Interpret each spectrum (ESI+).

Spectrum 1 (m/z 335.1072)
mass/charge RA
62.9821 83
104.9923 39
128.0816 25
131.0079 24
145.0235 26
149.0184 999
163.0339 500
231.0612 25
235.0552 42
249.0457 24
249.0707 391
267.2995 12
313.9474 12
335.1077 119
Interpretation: No confident match or formula. Retention time: 212 s.

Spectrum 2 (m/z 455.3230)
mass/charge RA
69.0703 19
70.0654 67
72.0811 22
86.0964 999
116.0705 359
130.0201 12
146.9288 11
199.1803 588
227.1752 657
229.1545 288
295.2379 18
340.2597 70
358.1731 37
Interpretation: Likely formula C23H42N4O5 ([M+H]+, ion C23H43N4O5+). Estimated probability 1.00. Retention time: 197 s.
Annotated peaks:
- 340.2597: C18H34N3O3+ (C5H9NO2 lost)
- 229.1545: C11H21N2O3+
- 227.1752: C12H23N2O2+
- 199.1803: C11H23N2O+
- 116.0705: C5H10NO2+
- 86.0964: C5H12N+
- 70.0654: C4H8N+

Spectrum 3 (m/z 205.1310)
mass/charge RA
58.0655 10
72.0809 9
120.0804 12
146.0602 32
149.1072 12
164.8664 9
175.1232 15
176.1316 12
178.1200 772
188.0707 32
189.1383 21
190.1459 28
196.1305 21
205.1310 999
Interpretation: Composition C10H18N2NaO+; not identified further. Estimated probability 0.94. Retention time: 203 s.
Annotated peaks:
- 205.1310: C10H18N2NaO+ (precursor)
- 178.1200: C9H17NNaO+ (HCN lost)

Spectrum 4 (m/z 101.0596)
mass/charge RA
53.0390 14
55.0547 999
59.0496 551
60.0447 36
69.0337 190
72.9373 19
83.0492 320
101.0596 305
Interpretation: Likely formula C5H8O2 ([M+H]+, ion C5H9O2+). Likely class: Lactones. Estimated probability 0.96. Retention time: 212 s.
Chance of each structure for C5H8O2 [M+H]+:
- 24% 5-valerolactone, O=C1CCCCO1
- 9% pent-2-enoic acid, CCC=CC(=O)O
- 5% 4-ethyloxetan-2-one, CCC1CC(=O)O1
- 62% none of these
Annotated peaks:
- 101.0596: C5H9O2+ (precursor)
- 83.0492: C5H7O+ (H2O lost)
- 69.0337: C4H5O+ (CH4O lost)
- 59.0496: C3H7O+ (C2H2O lost)
- 55.0547: C4H7+ (CH2O2 lost)

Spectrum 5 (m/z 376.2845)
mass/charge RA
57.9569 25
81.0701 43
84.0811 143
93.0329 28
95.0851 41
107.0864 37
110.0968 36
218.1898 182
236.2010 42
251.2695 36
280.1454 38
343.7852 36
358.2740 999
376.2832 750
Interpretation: Composition C23H38NO3+; not identified further. Likely class: Prenol lipids. Estimated probability 1.00. Retention time: 245 s.
Annotated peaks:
- 376.2832: C23H38NO3+ (precursor)
- 358.2740: C23H36NO2+ (H2O lost)
- 236.2010: C15H26NO+ (C8H12O2 lost)
- 218.1898: C15H24N+ (C8H14O3 lost)
- 95.0851: C7H11+
- 84.0811: C5H10N+
- 81.0701: C6H9+

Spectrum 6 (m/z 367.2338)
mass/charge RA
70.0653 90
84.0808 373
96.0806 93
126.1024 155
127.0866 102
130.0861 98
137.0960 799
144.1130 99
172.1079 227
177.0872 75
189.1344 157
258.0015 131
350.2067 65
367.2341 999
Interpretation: Tentative composition C18H31N4O4+. Estimated probability 0.83. Retention time: 227 s.
Annotated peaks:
- 367.2341: C18H31N4O4+ (precursor)
- 350.2067: C18H28N3O4+ (NH3 lost)
- 189.1344: C7H17N4O2+ (C11H14O2 lost)
- 177.0872: C6H13N2O4+ (C12H18N2 lost)
- 172.1079: C7H14N3O2+ (C11H17NO2 lost)
- 144.1130: C6H14N3O+
- 137.0960: C9H13O+
- 130.0861: C6H12NO2+
- 127.0866: C6H11N2O+
- 126.1024: C6H12N3+
- 96.0806: C6H10N+
- 84.0808: C5H10N+
- 70.0653: C4H8N+

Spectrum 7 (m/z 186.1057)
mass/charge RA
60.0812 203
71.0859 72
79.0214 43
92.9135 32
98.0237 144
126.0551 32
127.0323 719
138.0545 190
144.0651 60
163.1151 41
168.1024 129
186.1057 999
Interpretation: Composition C8H16N3S+; not identified further. Possibly formed in the source. Estimated probability 0.95. Retention time: 222 s.
Annotated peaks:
- 186.1057: C8H16N3S+ (precursor)
- 127.0323: C5H7N2S+ (C3H9N lost)
- 71.0859: C5H11+ (C3H5N3S lost)
- 60.0812: C3H10N+ (C5H6N2S lost)

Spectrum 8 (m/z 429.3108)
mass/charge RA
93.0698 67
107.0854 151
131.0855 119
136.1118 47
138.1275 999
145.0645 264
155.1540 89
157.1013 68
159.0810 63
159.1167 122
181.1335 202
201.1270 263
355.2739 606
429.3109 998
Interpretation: Composition C26H41N2O3+; not identified further. Estimated probability 0.96. Retention time: 238 s.
Annotated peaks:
- 429.3109: C26H41N2O3+ (precursor)
- 355.2739: C23H35N2O+ (C3H6O2 lost)
- 201.1270: C14H17O+
- 181.1335: C10H17N2O+
- 159.1167: C12H15+
- 159.0810: C11H11O+
- 157.1013: C12H13+
- 155.1540: C9H19N2+
- 145.0645: C10H9O+
- 138.1275: C9H16N+
- 136.1118: C9H14N+
- 131.0855: C10H11+
- 107.0854: C8H11+
- 93.0698: C7H9+

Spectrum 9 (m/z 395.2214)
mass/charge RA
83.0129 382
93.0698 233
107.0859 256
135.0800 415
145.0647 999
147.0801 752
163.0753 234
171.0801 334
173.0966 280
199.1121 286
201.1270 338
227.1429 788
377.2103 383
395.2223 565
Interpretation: Composition C25H31O4+; not identified further. Estimated probability 0.94. Retention time: 236 s.
Annotated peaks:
- 395.2223: C25H31O4+ (precursor)
- 377.2103: C25H29O3+ (H2O lost)
- 227.1429: C16H19O+ (C9H12O3 lost)
- 201.1270: C14H17O+ (C11H14O3 lost)
- 199.1121: C14H15O+ (C11H16O3 lost)
- 173.0966: C12H13O+
- 171.0801: C12H11O+
- 163.0753: C10H11O2+
- 147.0801: C10H11O+
- 145.0647: C10H9O+
- 135.0800: C9H11O+
- 107.0859: C8H11+
- 93.0698: C7H9+
- 83.0129: C4H3O2+

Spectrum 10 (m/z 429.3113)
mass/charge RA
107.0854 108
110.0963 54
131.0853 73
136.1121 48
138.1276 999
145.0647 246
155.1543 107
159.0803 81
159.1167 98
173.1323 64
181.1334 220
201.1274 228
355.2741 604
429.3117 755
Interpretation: Composition C26H41N2O3+; not identified further. Estimated probability 0.96. Retention time: 214 s.
Annotated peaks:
- 429.3117: C26H41N2O3+ (precursor)
- 355.2741: C23H35N2O+ (C3H6O2 lost)
- 201.1274: C14H17O+
- 181.1334: C10H17N2O+
- 173.1323: C13H17+
- 159.1167: C12H15+
- 159.0803: C11H11O+
- 155.1543: C9H19N2+
- 145.0647: C10H9O+
- 138.1276: C9H16N+
- 136.1121: C9H14N+
- 131.0853: C10H11+
- 110.0963: C7H12N+
- 107.0854: C8H11+

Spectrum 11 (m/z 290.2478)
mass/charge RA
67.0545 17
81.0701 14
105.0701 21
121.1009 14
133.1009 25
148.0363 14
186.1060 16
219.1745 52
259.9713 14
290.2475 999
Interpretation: Composition C19H32NO+; not identified further. Estimated probability 0.96. Retention time: 242 s.
Annotated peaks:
- 290.2475: C19H32NO+ (precursor)
- 219.1745: C15H23O+ (C4H9N lost)
- 133.1009: C10H13+ (C9H19NO lost)
- 121.1009: C9H13+ (C10H19NO lost)
- 105.0701: C8H9+ (C11H23NO lost)
- 81.0701: C6H9+
- 67.0545: C5H7+

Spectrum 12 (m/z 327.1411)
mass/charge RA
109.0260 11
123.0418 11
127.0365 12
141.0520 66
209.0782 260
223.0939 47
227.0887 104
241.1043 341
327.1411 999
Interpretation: Likely formula C14H24O7 ([M+Na]+, ion C14H24NaO7+). Estimated probability 0.98. Retention time: 234 s.
Annotated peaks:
- 327.1411: C14H24NaO7+ (precursor)
- 241.1043: C10H18NaO5+ (C4H6O2 lost)
- 227.0887: C9H16NaO5+ (C5H8O2 lost)
- 223.0939: C10H16NaO4+ (C4H8O3 lost)
- 209.0782: C9H14NaO4+ (C5H10O3 lost)
- 141.0520: C5H10NaO3+ (C9H14O4 lost)

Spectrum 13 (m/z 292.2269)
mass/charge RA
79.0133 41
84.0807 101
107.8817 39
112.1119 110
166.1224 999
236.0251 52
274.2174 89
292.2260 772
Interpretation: Likely formula C18H29NO2 ([M+H]+, ion C18H30NO2+). Estimated probability 0.71. Retention time: 207 s.
Annotated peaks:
- 292.2260: C18H30NO2+ (precursor)
- 274.2174: C18H28NO+ (H2O lost)
- 166.1224: C10H16NO+ (C8H14O lost)
- 112.1119: C7H14N+ (C11H16O2 lost)
- 84.0807: C5H10N+

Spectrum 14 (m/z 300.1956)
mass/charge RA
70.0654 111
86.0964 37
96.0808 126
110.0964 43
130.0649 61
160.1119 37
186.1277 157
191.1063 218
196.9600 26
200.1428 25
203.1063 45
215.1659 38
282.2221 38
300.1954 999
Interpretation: Composition C19H26NO2+; not identified further. Estimated probability 0.98. Retention time: 219 s.
Annotated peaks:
- 300.1954: C19H26NO2+ (precursor)
- 215.1659: C15H21N+•
- 203.1063: C13H15O2+ (C6H11N lost)
- 200.1428: C14H18N+ (C5H8O2 lost)
- 191.1063: C12H15O2+ (C7H11N lost)
- 186.1277: C13H16N+ (C6H10O2 lost)
- 160.1119: C11H14N+ (C8H12O2 lost)
- 130.0649: C9H8N+ (C10H18O2 lost)
- 110.0964: C7H12N+ (C12H14O2 lost)
- 96.0808: C6H10N+
- 86.0964: C5H12N+
- 70.0654: C4H8N+

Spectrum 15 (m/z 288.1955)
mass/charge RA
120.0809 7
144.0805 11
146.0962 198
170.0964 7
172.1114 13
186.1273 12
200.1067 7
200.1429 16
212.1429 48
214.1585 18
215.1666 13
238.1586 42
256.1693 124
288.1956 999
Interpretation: Composition C18H26NO2+; not identified further. Estimated probability 0.99. Retention time: 223 s.
Annotated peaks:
- 288.1956: C18H26NO2+ (precursor)
- 256.1693: C17H22NO+ (CH4O lost)
- 238.1586: C17H20N+ (CH6O2 lost)
- 214.1585: C15H20N+ (C3H6O2 lost)
- 212.1429: C15H18N+ (C3H8O2 lost)
- 200.1429: C14H18N+ (C4H8O2 lost)
- 186.1273: C13H16N+ (C5H10O2 lost)
- 172.1114: C12H14N+ (C6H12O2 lost)
- 146.0962: C10H12N+ (C8H14O2 lost)
- 144.0805: C10H10N+ (C8H16O2 lost)

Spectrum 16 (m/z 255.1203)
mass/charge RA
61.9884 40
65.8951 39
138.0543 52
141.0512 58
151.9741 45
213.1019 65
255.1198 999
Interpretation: Unassigned. Retention time: 233 s.

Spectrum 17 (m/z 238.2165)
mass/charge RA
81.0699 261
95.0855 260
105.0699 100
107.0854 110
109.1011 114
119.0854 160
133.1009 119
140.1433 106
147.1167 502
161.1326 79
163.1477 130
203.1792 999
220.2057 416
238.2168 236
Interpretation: Composition C15H28NO+; not identified further. Estimated probability 1.00. Retention time: 232 s.
Annotated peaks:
- 238.2168: C15H28NO+ (precursor)
- 220.2057: C15H26N+ (H2O lost)
- 203.1792: C15H23+ (H2O + NH3 lost)
- 163.1477: C12H19+ (C3H9NO lost)
- 161.1326: C12H17+ (C3H11NO lost)
- 140.1433: C9H18N+ (C6H10O lost)
- 119.0854: C9H11+ (C6H17NO lost)
- 109.1011: C8H13+ (C7H15NO lost)
- 107.0854: C8H11+ (C7H17NO lost)
- 105.0699: C8H9+ (C7H19NO lost)
- 95.0855: C7H11+ (C8H17NO lost)
- 81.0699: C6H9+ (C9H19NO lost)

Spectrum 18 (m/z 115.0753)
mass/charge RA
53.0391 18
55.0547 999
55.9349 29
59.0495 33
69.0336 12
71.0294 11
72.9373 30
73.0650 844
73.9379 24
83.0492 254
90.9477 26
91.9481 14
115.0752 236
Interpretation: Composition C6H11O2+; not identified further. Estimated probability 1.00. Retention time: 200 s.
Annotated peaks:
- 115.0752: C6H11O2+ (precursor)
- 83.0492: C5H7O+ (CH4O lost)
- 73.0650: C4H9O+ (C2H2O lost)
- 55.0547: C4H7+ (C2H4O2 lost)

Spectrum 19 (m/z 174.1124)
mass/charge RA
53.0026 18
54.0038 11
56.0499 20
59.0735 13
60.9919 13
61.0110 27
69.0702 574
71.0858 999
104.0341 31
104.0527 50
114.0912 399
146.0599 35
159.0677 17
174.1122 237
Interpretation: Likely formula C8H15NO3 ([M+H]+, ion C8H16NO3+). Estimated probability 0.95. Retention time: 204 s.
Chance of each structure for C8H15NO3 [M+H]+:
- 8% 3-(3-methylbutylamino)-3-oxopropanoic acid, CC(C)CCNC(=O)CC(=O)O
- 7% 3-(2-methylbutylamino)-3-oxopropanoic acid, CCC(C)CNC(=O)CC(=O)O
- 85% none of these
Annotated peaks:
- 174.1122: C8H16NO3+ (precursor)
- 114.0912: C6H12NO+ (C2H4O2 lost)
- 71.0858: C5H11+ (C3H5NO3 lost)
- 69.0702: C5H9+ (C3H7NO3 lost)

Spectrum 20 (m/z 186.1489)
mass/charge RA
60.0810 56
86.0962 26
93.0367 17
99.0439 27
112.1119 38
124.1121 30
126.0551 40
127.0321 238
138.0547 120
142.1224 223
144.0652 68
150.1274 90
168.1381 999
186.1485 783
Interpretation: Composition C10H20NO2+; not identified further. Estimated probability 1.00. Retention time: 192 s.
Annotated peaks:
- 186.1485: C10H20NO2+ (precursor)
- 168.1381: C10H18NO+ (H2O lost)
- 150.1274: C10H16N+ (2 H2O lost)
- 142.1224: C8H16NO+ (C2H4O lost)
- 60.0810: C3H10N+ (C7H10O2 lost)

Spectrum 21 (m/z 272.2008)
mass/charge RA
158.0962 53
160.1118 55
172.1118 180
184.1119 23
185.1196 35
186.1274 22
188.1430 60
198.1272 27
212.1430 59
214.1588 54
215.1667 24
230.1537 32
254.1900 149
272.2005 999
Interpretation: Likely formula C18H25NO ([M+H]+, ion C18H26NO+). Estimated probability 0.93. Retention time: 190 s.
Annotated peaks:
- 272.2005: C18H26NO+ (precursor)
- 254.1900: C18H24N+ (H2O lost)
- 230.1537: C15H20NO+ (C3H6 lost)
- 215.1667: C15H21N+•
- 214.1588: C15H20N+ (C3H6O lost)
- 212.1430: C15H18N+ (C3H8O lost)
- 198.1272: C14H16N+ (C4H10O lost)
- 188.1430: C13H18N+ (C5H8O lost)
- 186.1274: C13H16N+ (C5H10O lost)
- 185.1196: C13H15N+•
- 184.1119: C13H14N+ (C5H12O lost)
- 172.1118: C12H14N+ (C6H12O lost)
- 160.1118: C11H14N+ (C7H12O lost)
- 158.0962: C11H12N+ (C7H14O lost)

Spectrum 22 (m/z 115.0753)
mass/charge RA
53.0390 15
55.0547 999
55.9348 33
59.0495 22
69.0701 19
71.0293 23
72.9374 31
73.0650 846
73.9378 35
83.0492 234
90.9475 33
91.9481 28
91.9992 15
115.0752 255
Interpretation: Composition C6H11O2+; not identified further. Estimated probability 1.00. Retention time: 231 s.
Annotated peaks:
- 115.0752: C6H11O2+ (precursor)
- 83.0492: C5H7O+ (CH4O lost)
- 73.0650: C4H9O+ (C2H2O lost)
- 55.0547: C4H7+ (C2H4O2 lost)

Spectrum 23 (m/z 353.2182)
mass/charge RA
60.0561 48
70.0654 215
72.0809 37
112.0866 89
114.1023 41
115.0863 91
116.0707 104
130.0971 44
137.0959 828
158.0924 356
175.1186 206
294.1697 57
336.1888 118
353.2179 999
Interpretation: Likely formula C17H28N4O4 ([M+H]+, ion C17H29N4O4+). Likely class: Carboxylic acids and derivatives. Estimated probability 0.89. Retention time: 218 s.
Chance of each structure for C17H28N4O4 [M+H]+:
- 18% CCCc1cc(C)c(CCC(=O)NC(CCCNC(=N)N)C(=O)O)o1 (in silico)
- 82% none of these
Annotated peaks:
- 353.2179: C17H29N4O4+ (precursor)
- 294.1697: C16H24NO4+ (CH5N3 lost)
- 175.1186: C6H15N4O2+ (C11H14O2 lost)
- 158.0924: C6H12N3O2+ (C11H17NO2 lost)
- 137.0959: C9H13O+
- 130.0971: C5H12N3O+
- 116.0707: C5H10NO2+
- 115.0863: C5H11N2O+
- 114.1023: C5H12N3+
- 112.0866: C5H10N3+
- 72.0809: C4H10N+
- 70.0654: C4H8N+

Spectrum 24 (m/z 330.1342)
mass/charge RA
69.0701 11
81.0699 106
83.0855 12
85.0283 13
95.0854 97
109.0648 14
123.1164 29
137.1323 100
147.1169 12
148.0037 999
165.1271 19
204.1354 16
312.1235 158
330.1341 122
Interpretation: Likely formula C13H25NO5S ([M+Na]+, ion C13H25NNaO5S+). Estimated probability 0.97. Retention time: 185 s.
Annotated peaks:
- 330.1341: C13H25NNaO5S+ (precursor)
- 312.1235: C13H23NNaO4S+ (H2O lost)
- 137.1323: C10H17+ (C3H8NNaO5S lost)
- 95.0854: C7H11+
- 81.0699: C6H9+

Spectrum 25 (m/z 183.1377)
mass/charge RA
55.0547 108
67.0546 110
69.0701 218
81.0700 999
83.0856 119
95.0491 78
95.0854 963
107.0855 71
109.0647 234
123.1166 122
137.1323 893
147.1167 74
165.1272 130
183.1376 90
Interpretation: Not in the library, but it fragments like FA 9:2 offset by +28.0313 = +C2H4. That gives C11H18O2 ([M+H]+). Suggests C2H4 more (chain two carbons longer, or two methyls). The formula is firmer than the structure. Retention time: 185 s.
Annotated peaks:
- 183.1376: C11H19O2+ (precursor)
- 165.1272: C11H17O+ (H2O lost)
- 147.1167: C11H15+ (2 H2O lost)
- 137.1323: C10H17+ (CH2O2 lost)
- 123.1166: C9H15+ (C2H4O2 lost)
- 109.0647: C7H9O+ (C4H10O lost)
- 107.0855: C8H11+ (C3H8O2 lost)
- 95.0854: C7H11+ (C4H8O2 lost)
- 95.0491: C6H7O+ (C5H12O lost)
- 83.0856: C6H11+ (C5H8O2 lost)
- 81.0700: C6H9+ (C5H10O2 lost)
- 69.0701: C5H9+ (C6H10O2 lost)
- 67.0546: C5H7+ (C6H12O2 lost)
- 55.0547: C4H7+ (C7H12O2 lost)

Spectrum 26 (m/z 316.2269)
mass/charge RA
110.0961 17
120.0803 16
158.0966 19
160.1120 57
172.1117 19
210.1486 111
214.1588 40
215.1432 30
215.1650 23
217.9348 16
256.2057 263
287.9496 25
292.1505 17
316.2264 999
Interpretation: Composition C20H30NO2+; not identified further. Estimated probability 0.99. Retention time: 237 s.
Annotated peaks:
- 316.2264: C20H30NO2+ (precursor)
- 256.2057: C18H26N+ (C2H4O2 lost)
- 215.1432: C15H19O+ (C5H11NO lost)
- 214.1588: C15H20N+ (C5H10O2 lost)
- 210.1486: C12H20NO2+ (C8H10 lost)
- 172.1117: C12H14N+ (C8H16O2 lost)
- 160.1120: C11H14N+ (C9H16O2 lost)
- 158.0966: C11H12N+ (C9H18O2 lost)
- 120.0803: C8H10N+ (C12H20O2 lost)
- 110.0961: C7H12N+

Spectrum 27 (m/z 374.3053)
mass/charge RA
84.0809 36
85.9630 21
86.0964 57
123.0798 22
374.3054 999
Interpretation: Composition C24H40NO2+; not identified further. Estimated probability 0.98. Retention time: 220 s.
Chance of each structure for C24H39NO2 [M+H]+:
- 28% CC12CCC3C(CCC4C(N5CCCCC5)C(O)CCC34C)C1CCC2=O
- 13% CC12CCC(O)CC1=CCC1C2CCC2(C)C(O)C(N3CCCCC3)CC12
- 11% CC12CC3OC3CC1CCC1C2CCC2(C)C(O)C(N3CCCCC3)CC12
- 48% none of these
Annotated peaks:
- 374.3054: C24H40NO2+ (precursor)
- 123.0798: C8H11O+
- 86.0964: C5H12N+
- 84.0809: C5H10N+

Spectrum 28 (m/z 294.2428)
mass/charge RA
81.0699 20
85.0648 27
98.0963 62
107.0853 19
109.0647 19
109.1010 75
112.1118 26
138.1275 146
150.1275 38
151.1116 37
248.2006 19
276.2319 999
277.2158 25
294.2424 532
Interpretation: Composition C18H32NO2+; not identified further. Estimated probability 1.00. Retention time: 189 s.
Annotated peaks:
- 294.2424: C18H32NO2+ (precursor)
- 276.2319: C18H30NO+ (H2O lost)
- 138.1275: C9H16N+ (C9H16O2 lost)
- 109.1010: C8H13+ (C10H19NO2 lost)
- 98.0963: C6H12N+ (C12H20O2 lost)

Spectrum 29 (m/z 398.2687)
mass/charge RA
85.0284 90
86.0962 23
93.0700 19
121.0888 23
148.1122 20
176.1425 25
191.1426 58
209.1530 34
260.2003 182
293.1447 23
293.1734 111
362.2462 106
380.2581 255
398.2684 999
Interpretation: Composition C25H36NO3+; not identified further. Estimated probability 1.00. Retention time: 234 s.
Annotated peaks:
- 398.2684: C25H36NO3+ (precursor)
- 380.2581: C25H34NO2+ (H2O lost)
- 362.2462: C25H32NO+ (2 H2O lost)
- 260.2003: C17H26NO+ (C8H10O2 lost)
- 209.1530: C13H21O2+ (C12H15NO lost)
- 191.1426: C13H19O+
- 176.1425: C12H18N+
- 148.1122: C10H14N+
- 93.0700: C7H9+
- 86.0962: C5H12N+
- 85.0284: C4H5O2+

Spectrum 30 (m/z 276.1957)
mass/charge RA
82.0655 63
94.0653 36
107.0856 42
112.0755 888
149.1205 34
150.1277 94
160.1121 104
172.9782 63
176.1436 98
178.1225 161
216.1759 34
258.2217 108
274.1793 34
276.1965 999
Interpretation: Composition C17H26NO2+; not identified further. Estimated probability 1.00. Retention time: 211 s.
Annotated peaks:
- 276.1965: C17H26NO2+ (precursor)
- 178.1225: C11H16NO+ (C6H10O lost)
- 176.1436: C12H18N+ (C5H8O2 lost)
- 160.1121: C11H14N+ (C6H12O2 lost)
- 150.1277: C10H16N+ (C7H10O2 lost)
- 112.0755: C6H10NO+ (C11H16O lost)
- 107.0856: C8H11+ (C9H15NO2 lost)
- 94.0653: C6H8N+ (C11H18O2 lost)
- 82.0655: C5H8N+ (C12H18O2 lost)

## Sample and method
Source given for the study: environmental samples
Mass spectrometer: Q Exactive
Preparation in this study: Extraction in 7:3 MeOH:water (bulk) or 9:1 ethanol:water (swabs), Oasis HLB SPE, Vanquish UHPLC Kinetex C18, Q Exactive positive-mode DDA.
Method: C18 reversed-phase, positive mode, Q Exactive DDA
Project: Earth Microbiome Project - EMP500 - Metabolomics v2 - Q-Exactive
